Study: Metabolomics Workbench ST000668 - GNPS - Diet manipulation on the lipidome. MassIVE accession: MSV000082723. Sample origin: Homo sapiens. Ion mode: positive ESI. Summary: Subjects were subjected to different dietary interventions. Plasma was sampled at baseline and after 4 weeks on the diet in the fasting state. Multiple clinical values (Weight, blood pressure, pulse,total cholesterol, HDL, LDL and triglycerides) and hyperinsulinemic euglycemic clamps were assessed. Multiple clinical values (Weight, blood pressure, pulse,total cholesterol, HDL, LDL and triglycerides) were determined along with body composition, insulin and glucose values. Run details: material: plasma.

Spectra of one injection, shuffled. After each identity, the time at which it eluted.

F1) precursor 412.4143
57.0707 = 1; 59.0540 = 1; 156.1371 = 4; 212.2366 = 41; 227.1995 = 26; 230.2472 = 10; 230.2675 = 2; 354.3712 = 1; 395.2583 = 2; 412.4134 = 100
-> Likely formula C26H53NO2 ([M+H]+, ion C26H54NO2+). Class: Fatty Acyls. Estimated probability 0.99. It comes off at 5.87 min.
Annotated peaks: 412.4134 C26H54NO2+ (precursor); 230.2472 C14H32NO+; 227.1995 C14H27O2+; 212.2366 C14H30N+
Structure candidates for C26H53NO2 [M+H]+, most likely first: CCCCCCCCCCCCNCCOC(=O)CCCCCCCCCCC (in silico) 0.14; other 0.86

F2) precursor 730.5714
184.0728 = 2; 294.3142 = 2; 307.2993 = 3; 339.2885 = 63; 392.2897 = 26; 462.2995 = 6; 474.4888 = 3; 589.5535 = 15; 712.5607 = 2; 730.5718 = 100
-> Ion formula C41H81NO7P+; adduct and structure open. Class: Glycerophospholipids. Estimated probability 1.00. It comes off at 7.83 min.
Annotated peaks: 730.5718 C41H81NO7P+ (precursor); 589.5535 C39H73O3+; 462.2995 C23H45NO6P+; 392.2897 C24H40O4+•; 339.2885 C21H39O3+; 307.2993 C21H39O+

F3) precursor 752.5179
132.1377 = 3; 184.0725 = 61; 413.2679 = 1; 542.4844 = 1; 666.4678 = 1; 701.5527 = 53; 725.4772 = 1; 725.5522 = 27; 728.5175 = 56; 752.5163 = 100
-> phosphatidylcholine; PC 34:5; C42H74NO8P; [M+H]+. It comes off at 5.26 min.
Annotated peaks: 752.5163 C42H75NO8P+ (precursor); 184.0725 C5H15NO4P+; 132.1377 C7H18NO+

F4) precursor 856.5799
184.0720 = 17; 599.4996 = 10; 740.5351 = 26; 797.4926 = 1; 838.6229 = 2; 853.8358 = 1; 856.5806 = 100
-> phosphatidylcholine; PC 42:9; C50H82NO8P; [M+H]+. Sum composition; the individual chains are not resolved. It comes off at 6.15 min.
Annotated peaks: 856.5806 C50H83NO8P+ (precursor); 740.5351 C45H75NO5P+; 599.4996 C39H67O4+; 184.0720 C9H12O4+•

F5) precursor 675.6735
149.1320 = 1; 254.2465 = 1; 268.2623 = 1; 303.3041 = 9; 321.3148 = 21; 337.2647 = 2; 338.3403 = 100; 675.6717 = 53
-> Ion formula C44H87N2O2+; adduct and structure open. Class: Fatty Acyls. Estimated probability 0.98. It comes off at 4.57 min.
Annotated peaks: 675.6717 C44H87N2O2+ (precursor); 338.3403 C22H44NO+; 321.3148 C22H41O+; 303.3041 C22H39+

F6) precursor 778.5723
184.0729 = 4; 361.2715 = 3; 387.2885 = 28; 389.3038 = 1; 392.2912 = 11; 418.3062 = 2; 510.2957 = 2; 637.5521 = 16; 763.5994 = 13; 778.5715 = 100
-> Ion formula C45H81NO7P+; adduct and structure open. Class: Glycerophospholipids. Estimated probability 1.00. It comes off at 7.43 min.
Annotated peaks: 778.5715 C45H81NO7P+ (precursor); 510.2957 C27H45NO6P+; 418.3062 C22H45NO4P+; 392.2912 C20H43NO4P+; 389.3038 C25H41O3+; 387.2885 C25H39O3+; 361.2715 C23H37O3+; 184.0729 C5H15NO4P+

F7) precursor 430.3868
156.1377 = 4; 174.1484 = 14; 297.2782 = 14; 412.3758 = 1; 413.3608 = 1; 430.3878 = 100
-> Likely formula C25H51NO4 ([M+H]+, ion C25H52NO4+). Class: Fatty Acyls. Estimated probability 0.98. It comes off at 4.36 min.
Annotated peaks: 430.3878 C25H52NO4+ (precursor); 413.3608 C25H49O4+ (loss of NH3); 297.2782 C19H37O2+; 174.1484 C9H20NO2+; 156.1377 C9H18NO+
Structure candidates for C25H51NO4 [M+H]+, most likely first: CCCCCCCCCCCCCCCC(=O)OC(C)CN(CC(C)O)CC(C)O (in silico) 0.17; other 0.83

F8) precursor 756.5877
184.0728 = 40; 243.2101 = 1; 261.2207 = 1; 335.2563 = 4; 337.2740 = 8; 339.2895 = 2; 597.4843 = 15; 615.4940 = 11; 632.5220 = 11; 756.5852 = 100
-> Best ion formula, uncertain: C43H83NO7P+. Class: Glycerophospholipids. Estimated probability 0.73. It comes off at 7.06 min.
Annotated peaks: 756.5852 C43H83NO7P+ (precursor); 597.4843 C32H70O7P+; 339.2895 C21H39O3+; 337.2740 C21H37O3+; 335.2563 C21H35O3+; 184.0728 C5H15NO4P+

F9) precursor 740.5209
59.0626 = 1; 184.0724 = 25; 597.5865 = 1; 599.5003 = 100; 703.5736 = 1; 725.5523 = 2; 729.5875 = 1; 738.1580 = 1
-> Ion formula C41H75NO8P+; adduct and structure open. Class: Glycerophospholipids. Estimated probability 1.00. It comes off at 6.13 min.
Annotated peaks: 599.5003 C39H67O4+; 184.0724 C5H15NO4P+

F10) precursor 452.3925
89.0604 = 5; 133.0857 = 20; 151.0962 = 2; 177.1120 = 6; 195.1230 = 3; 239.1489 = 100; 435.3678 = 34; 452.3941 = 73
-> Likely formula C24H50O6 ([M+NH4]+, ion C24H54NO6+). Class: Organooxygen compounds. Estimated probability 0.98. It comes off at 2.49 min.
Annotated peaks: 452.3941 C24H54NO6+ (precursor); 435.3678 C24H51O6+ (loss of NH3); 239.1489 C10H23O6+
Structure candidates for C24H50O6 [M+NH4]+, most likely first: CCCCCCCCCCCCCCOCCOCCOCCOCCOCCO 0.43; CCCCCCCCCCCCC(C)OCCOCCOCCOCCOCCO (in silico) 0.05; other 0.52

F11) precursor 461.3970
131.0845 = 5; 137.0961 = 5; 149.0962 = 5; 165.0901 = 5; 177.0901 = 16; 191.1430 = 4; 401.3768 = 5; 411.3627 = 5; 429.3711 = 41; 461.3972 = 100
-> Likely formula C30H52O3 ([M+H]+, ion C30H53O3+). Class: Prenol lipids. Estimated probability 0.92. It comes off at 5.17 min.
Annotated peaks: 461.3972 C30H53O3+ (precursor); 429.3711 C29H49O2+ (loss of CH4O); 411.3627 C29H47O+ (loss of CH6O2); 401.3768 C28H49O+ (loss of C2H4O2); 191.1430 C13H19O+; 177.0901 C11H13O2+; 165.0901 C10H13O2+; 149.0962 C10H13O+; 137.0961 C9H13O+; 131.0845 C10H11+
Structure candidates for C30H52O3 [M+H]+, most likely first: COC12OC(C)(CCCC(C)CCCC(C)CCCC(C)C)CCC1=C(C)C(=O)C(C)=C2C 0.23; COCc1c(C)c(C)c(O)c2c1OC(C)(CCCC(C)CCCC(C)CCCC(C)C)CC2 0.11; COCc1c(C)c2c(c(C)c1O)CCC(C)(CCCC(C)CCCC(C)CCCC(C)C)O2 0.06; COC1Cc2c(C)c(O)c(C)c(C)c2OC1(C)CCCC(C)CCCC(C)CCCC(C)C 0.06; COC(C)(CCCC(C)CCCC(C)CCCC(C)C)CCC1=C(C)C(=O)C(C)=C(C)C1=O 0.06; other 0.48

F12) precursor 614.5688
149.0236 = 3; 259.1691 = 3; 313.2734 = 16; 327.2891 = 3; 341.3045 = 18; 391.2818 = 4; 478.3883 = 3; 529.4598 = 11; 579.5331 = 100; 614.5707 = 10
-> Best ion formula, uncertain: C37H76NO5+. It comes off at 8.44 min.
Annotated peaks: 614.5707 C37H76NO5+ (precursor); 579.5331 C37H71O4+ (loss of H2O + NH3); 341.3045 C21H41O3+; 313.2734 C19H37O3+

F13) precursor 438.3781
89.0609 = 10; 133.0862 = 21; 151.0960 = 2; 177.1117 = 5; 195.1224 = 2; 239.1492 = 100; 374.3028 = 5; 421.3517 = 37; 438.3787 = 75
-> Likely formula C23H48O6 ([M+NH4]+, ion C23H52NO6+). Class: Organooxygen compounds. Estimated probability 0.98. It comes off at 2.11 min.
Annotated peaks: 438.3787 C23H52NO6+ (precursor); 421.3517 C23H49O6+ (loss of NH3); 239.1492 C10H23O6+
Structure candidates for C23H48O6 [M+NH4]+, most likely first: 2-[2-[2-[2-(2-tridecoxyethoxy)ethoxy]ethoxy]ethoxy]ethanol, CCCCCCCCCCCCCOCCOCCOCCOCCOCCO 0.20; CCCCCCCCCCCC(C)OCCOCCOCCOCCOCCO (in silico) 0.08; CC(C)CC(C)CCCC(C)CCOCCOCCOCCOCCOCCO 0.03; other 0.69

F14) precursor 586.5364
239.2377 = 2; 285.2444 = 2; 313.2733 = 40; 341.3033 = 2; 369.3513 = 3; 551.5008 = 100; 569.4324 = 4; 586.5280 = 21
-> Level 3: DG 16:0_16:0 | C35H68O5 | [M+NH4]+. It comes off at 8.04 min.
Annotated peaks: 551.5008 C35H67O4+ (loss of H2O + NH3); 313.2733 C19H37O3+

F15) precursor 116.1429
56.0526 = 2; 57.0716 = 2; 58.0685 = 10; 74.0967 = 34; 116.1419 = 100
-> Likely formula C7H17N ([M+H]+, ion C7H18N+). Class: Organonitrogen compounds. Estimated probability 0.96. It comes off at 3.47 min.
Annotated peaks: 116.1419 C7H18N+ (precursor); 74.0967 C4H12N+ (loss of C3H6)

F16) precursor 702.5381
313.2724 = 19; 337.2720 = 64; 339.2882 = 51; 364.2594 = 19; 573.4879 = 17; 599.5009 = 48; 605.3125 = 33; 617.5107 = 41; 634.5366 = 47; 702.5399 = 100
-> [M+H]+ of PE O-34:2, C39H76NO7P. Estimated probability 0.92. It comes off at 7.28 min.
Annotated peaks: 702.5399 C39H77NO7P+ (precursor); 599.5009 C39H67O4+; 573.4879 C37H65O4+; 364.2594 C18H39NO4P+; 339.2882 C21H39O3+; 337.2720 C21H37O3+; 313.2724 C19H37O3+

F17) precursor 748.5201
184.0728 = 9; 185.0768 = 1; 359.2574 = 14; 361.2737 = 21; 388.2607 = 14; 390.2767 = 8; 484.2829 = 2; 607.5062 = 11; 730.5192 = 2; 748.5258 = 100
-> Ion formula C43H75NO7P+; adduct and structure open. Class: Glycerophospholipids. Estimated probability 1.00. It comes off at 6.42 min.
Annotated peaks: 748.5258 C43H75NO7P+ (precursor); 730.5192 C43H73NO6P+ (loss of H2O); 484.2829 C25H43NO6P+; 388.2607 C20H39NO4P+; 361.2737 C23H37O3+; 359.2574 C23H35O3+; 184.0728 C5H15NO4P+

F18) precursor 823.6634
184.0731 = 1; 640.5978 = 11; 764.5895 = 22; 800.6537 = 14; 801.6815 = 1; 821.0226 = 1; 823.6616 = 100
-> Likely formula C46H93N2O6P ([M+Na]+, ion C46H93N2NaO6P+). Class: Sphingolipids. Estimated probability 0.98. It comes off at 8.28 min.
Annotated peaks: 823.6616 C46H93N2NaO6P+ (precursor); 764.5895 C43H84NNaO6P+ (loss of C3H9N)

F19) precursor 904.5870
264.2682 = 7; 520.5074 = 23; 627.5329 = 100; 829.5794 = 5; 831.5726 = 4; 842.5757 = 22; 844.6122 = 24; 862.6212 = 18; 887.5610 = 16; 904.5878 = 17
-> Ion formula C47H87NO13P+; adduct and structure open. Class: Glycerophospholipids. Estimated probability 0.97. It comes off at 5.84 min.
Annotated peaks: 904.5878 C47H87NO13P+ (precursor); 887.5610 C47H84O13P+ (loss of NH3); 831.5726 C45H84O11P+ (loss of C2H3NO2); 627.5329 C41H71O4+; 520.5074 C34H66NO2+; 264.2682 C18H34N+

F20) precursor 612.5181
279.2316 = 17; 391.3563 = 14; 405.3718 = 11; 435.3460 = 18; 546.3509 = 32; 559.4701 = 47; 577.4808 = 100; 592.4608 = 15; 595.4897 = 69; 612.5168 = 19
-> Likely formula C36H66O6 ([M+NH4]+, ion C36H70NO6+). Estimated probability 0.84. It comes off at 2.30 min.
Annotated peaks: 612.5168 C36H70NO6+ (precursor); 595.4897 C36H67O6+ (loss of NH3); 577.4808 C36H65O5+ (loss of H2O + NH3); 559.4701 C36H63O4+ (loss of 2 H2O + NH3); 405.3718 C27H49O2+; 391.3563 C26H47O2+; 279.2316 C18H31O2+

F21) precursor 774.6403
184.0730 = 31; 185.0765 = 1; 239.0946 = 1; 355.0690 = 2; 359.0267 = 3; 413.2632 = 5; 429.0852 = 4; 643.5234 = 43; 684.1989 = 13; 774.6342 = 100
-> [M+H]+ of PC O-36:1, C44H88NO7P. Estimated probability 0.92. It comes off at 8.16 min.
Annotated peaks: 774.6342 C44H89NO7P+ (precursor); 643.5234 C41H72O3P+; 184.0730 C5H15NO4P+

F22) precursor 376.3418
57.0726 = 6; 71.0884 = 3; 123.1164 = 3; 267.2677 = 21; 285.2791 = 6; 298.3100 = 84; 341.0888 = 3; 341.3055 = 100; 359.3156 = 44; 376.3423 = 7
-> Ion formula C21H46NO4+; adduct and structure open. Class: Glycerolipids. Estimated probability 1.00. It comes off at 3.73 min.
Annotated peaks: 376.3423 C21H46NO4+ (precursor); 359.3156 C21H43O4+ (loss of NH3); 341.3055 C21H41O3+ (loss of H2O + NH3); 298.3100 C19H40NO+ (loss of C2H6O3); 285.2791 C18H37O2+ (loss of C3H9NO2); 267.2677 C18H35O+

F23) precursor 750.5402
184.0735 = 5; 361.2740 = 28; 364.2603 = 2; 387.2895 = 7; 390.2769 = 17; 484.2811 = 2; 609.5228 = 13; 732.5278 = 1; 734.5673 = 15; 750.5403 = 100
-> Ion formula C43H77NO7P+; adduct and structure open. Class: Glycerophospholipids. Estimated probability 0.99. It comes off at 6.84 min.
Annotated peaks: 750.5403 C43H77NO7P+ (precursor); 609.5228 C41H69O3+; 484.2811 C25H43NO6P+; 387.2895 C25H39O3+; 364.2603 C18H39NO4P+; 361.2740 C23H37O3+; 184.0735 C5H15NO4P+

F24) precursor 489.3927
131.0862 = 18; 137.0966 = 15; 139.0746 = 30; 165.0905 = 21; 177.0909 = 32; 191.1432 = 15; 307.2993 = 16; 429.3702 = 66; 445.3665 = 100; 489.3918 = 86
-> Ion formula C31H53O4+; adduct and structure open. Estimated probability 0.91. It comes off at 5.91 min.
Annotated peaks: 489.3918 C31H53O4+ (precursor); 445.3665 C29H49O3+ (loss of C2H4O); 429.3702 C29H49O2+ (loss of C2H4O2); 307.2993 C21H39O+; 191.1432 C13H19O+; 177.0909 C11H13O2+; 165.0905 C10H13O2+; 139.0746 C8H11O2+; 137.0966 C9H13O+; 131.0862 C10H11+

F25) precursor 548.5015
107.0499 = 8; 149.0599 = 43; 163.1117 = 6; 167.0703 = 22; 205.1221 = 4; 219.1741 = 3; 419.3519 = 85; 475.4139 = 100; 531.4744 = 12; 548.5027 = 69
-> Ion formula C35H66NO3+; adduct and structure open. Class: Fatty Acyls. Estimated probability 1.00. It comes off at 8.18 min.
Annotated peaks: 548.5027 C35H66NO3+ (precursor); 531.4744 C35H63O3+ (loss of NH3); 475.4139 C31H55O3+ (loss of C4H11N); 419.3519 C27H47O3+; 167.0703 C9H11O3+; 163.1117 C11H15O+; 149.0599 C9H9O2+; 107.0499 C7H7O+

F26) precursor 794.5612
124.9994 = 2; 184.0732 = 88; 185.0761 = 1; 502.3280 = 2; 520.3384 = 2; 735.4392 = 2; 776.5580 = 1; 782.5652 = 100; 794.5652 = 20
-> Likely formula C45H80NO8P ([M+H]+, ion C45H81NO8P+). Class: Glycerophospholipids. Estimated probability 0.94. It comes off at 6.05 min.
Annotated peaks: 794.5652 C45H81NO8P+ (precursor); 184.0732 C5H15NO4P+

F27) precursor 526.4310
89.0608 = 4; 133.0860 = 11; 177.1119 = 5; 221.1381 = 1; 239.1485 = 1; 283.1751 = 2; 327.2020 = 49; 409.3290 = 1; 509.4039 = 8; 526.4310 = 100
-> Likely formula C27H56O8 ([M+NH4]+, ion C27H60NO8+). Class: Organooxygen compounds. Estimated probability 0.92. It comes off at 2.00 min.
Annotated peaks: 526.4310 C27H60NO8+ (precursor); 509.4039 C27H57O8+ (loss of NH3); 327.2020 C14H31O8+

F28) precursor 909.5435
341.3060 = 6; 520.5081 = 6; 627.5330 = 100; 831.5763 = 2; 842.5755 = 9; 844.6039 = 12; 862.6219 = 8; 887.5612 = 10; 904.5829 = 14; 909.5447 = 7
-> [M+Na]+ of PI 38:4, C47H83O13P. Another ion of the same compound would help confirm this. Estimated probability 0.92. It comes off at 5.84 min.
Annotated peaks: 909.5447 C47H83NaO13P+ (precursor); 341.3060 C21H41O3+

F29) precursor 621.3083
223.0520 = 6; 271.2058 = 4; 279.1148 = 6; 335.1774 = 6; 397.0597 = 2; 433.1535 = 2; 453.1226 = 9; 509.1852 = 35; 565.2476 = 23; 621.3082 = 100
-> Likely formula C33H50O7P2 ([M+H]+, ion C33H51O7P2+). Class: Benzene and substituted derivatives. Estimated probability 0.93. It comes off at 4.93 min.
Annotated peaks: 621.3082 C33H51O7P2+ (precursor); 565.2476 C29H43O7P2+ (loss of C4H8); 509.1852 C25H35O7P2+; 453.1226 C21H27O7P2+; 433.1535 C19H31O7P2+; 397.0597 C17H19O7P2+; 279.1148 C15H20O3P+; 271.2058 C19H27O+; 223.0520 C11H12O3P+
Structure candidates for C33H50O7P2 [M+H]+, most likely first: CC(C)(C)c1ccc(OP2OCC3(CO2)COP(=O)(Oc2ccc(C(C)(C)C)cc2C(C)(C)C)OC3)c(C(C)(C)C)c1 0.30; CC(C)(C)c1ccc(OP2(=O)OCC3(CO2)COP(=O)(c2ccc(C(C)(C)C)cc2C(C)(C)C)OC3)c(C(C)(C)C)c1 (in silico) 0.04; other 0.66
